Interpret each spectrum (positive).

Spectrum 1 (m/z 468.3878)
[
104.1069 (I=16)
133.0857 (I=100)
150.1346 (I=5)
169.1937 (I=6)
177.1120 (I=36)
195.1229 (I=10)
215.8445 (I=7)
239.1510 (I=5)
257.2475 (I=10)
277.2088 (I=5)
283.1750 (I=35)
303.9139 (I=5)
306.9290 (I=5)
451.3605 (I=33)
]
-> C24H54NO7+; most likely C24H50O7 as [M+NH4]+. No structure assigned. Estimated probability 0.91. tR 19.1 min.
Annotated peaks: 195.1229: C8H19O5+; 257.2475: C16H33O2+; 283.1750: C12H27O7+; 451.3605: C24H51O7+ (loss of NH3)
Chance of each structure for C24H50O7 [M+NH4]+: Hexaethylene glycol monododecyl ether, CCCCCCCCCCCCOCCOCCOCCOCCOCCOCCO: 0.30; CCCCCCCCCCC(C)OCCOCCOCCOCCOCCOCCO (in silico): 0.07; CC(C)CC(C)CC(CC(C)C)OCCOCCOCCOCCOCCOCCO: 0.07; other: 0.56

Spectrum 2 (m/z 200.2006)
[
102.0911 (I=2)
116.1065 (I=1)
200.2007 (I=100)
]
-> C12H26NO+; most likely C12H25NO as [M+H]+. No structure assigned. Estimated probability 0.97. tR 15.2 min.
Annotated peaks: 102.0911: C5H12NO+ (loss of C7H14); 116.1065: C6H14NO+ (loss of C6H12); 200.2007: C12H26NO+ precursor
Chance of each structure for C12H25NO [M+H]+: Dodecanamide, CCCCCCCCCCCC(N)=O: 0.22; N,N-Dimethyldecanamide, CCCCCCCCCC(=O)N(C)C: 0.08; other: 0.70

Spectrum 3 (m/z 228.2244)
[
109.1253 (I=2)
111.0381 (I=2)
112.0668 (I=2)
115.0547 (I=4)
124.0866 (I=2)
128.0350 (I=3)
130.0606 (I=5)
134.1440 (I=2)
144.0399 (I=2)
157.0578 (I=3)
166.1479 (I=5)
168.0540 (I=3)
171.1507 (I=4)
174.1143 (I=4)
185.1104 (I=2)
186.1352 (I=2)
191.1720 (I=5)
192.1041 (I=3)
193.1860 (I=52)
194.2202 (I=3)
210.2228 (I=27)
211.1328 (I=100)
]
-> Not annotated. tR 15.3 min.

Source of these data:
Organism: Homo sapiens
Acquired on: LTQ Orbitrap Velos
Study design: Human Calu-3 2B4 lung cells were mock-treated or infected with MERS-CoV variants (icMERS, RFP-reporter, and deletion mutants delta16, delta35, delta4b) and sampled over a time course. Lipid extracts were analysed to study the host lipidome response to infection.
Method: lipidomics, positive mode
Material: Calu-3 2B4 cells
Treatment: icMERS-CoV infection
Time: 7 hours
Title: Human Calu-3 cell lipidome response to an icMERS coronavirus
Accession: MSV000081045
